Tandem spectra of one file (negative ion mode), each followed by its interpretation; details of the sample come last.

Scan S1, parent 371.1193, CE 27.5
strong (>30%): 191.0562 [C7H11O6- (C6H12O6 lost)]
medium (5-30%): 175.0839 181.8454 200.0819 294.0911
Best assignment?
The ion is C13H23O12-. Estimated probability 0.92.
Chance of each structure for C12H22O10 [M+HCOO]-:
  0.17 Neohesperidose, CC1OC(OC2C(O)OC(CO)C(O)C2O)C(O)C(O)C1O
  0.83 other

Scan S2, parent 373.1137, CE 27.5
strong (>30%): 153.0193 [C7H5O4-] 168.0427 [C8H8O4-•]
medium (5-30%): 110.0009 125.0242 [C6H5O3-] 137.9958 139.0037 154.0270 167.0349 [C8H7O4-] 169.0505 [C8H9O4-]
Annotation?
Ion C16H21O10-, likely [M-H]- of C16H22O10; structure open. Likely class: Organooxygen compounds. Estimated probability 0.99.

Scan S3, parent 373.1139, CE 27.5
strong (>30%): 178.0271 [C9H6O4-•] 193.0506 [C10H9O4- (C6H12O6 lost)]
medium (5-30%): 59.0138 [C2H3O2-] 71.0138 [C3H3O2-] 89.0245 [C3H5O3-] 101.0244 [C4H5O3-] 108.0217 [C6H4O2-•] 119.0352 [C4H7O4-] 123.0453 [C7H7O2-] 150.0323 153.0193 [C7H5O4-] 168.0427 373.1146 [C16H21O10- (precursor)]
weak (<5%): 113.0244 [C5H5O3-] 169.0506 [C8H9O4-] 194.0537
What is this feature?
Ion C16H21O10-, likely [M-H]- of C16H22O10; structure open. Likely class: Organooxygen compounds. Estimated probability 0.99.
Chance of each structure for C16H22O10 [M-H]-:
  0.15 COc1cc(C(=O)C(O)COC2OC(CO)C(O)C(O)C2O)ccc1O (in silico)
  0.06 COc1cc(C(=O)C(CO)OC2OC(CO)C(O)C(O)C2O)ccc1O (in silico)
  0.79 other

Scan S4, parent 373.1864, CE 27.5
strong (>30%): 59.0138 [C2H3O2-]
What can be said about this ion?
Ion C18H29O8-, likely [M-H]- of C18H30O8; structure open. Estimated probability 0.96.

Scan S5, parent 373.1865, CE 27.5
strong (>30%): 59.0138 [C2H3O2-]
weak (<5%): 71.0138 [C3H3O2-]
Identity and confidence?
Ion C18H29O8-, likely [M-H]- of C18H30O8; structure open. Estimated probability 0.96.

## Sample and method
Species named by the depositors: Rosa multiflora
MS platform: Q Exactive
Title: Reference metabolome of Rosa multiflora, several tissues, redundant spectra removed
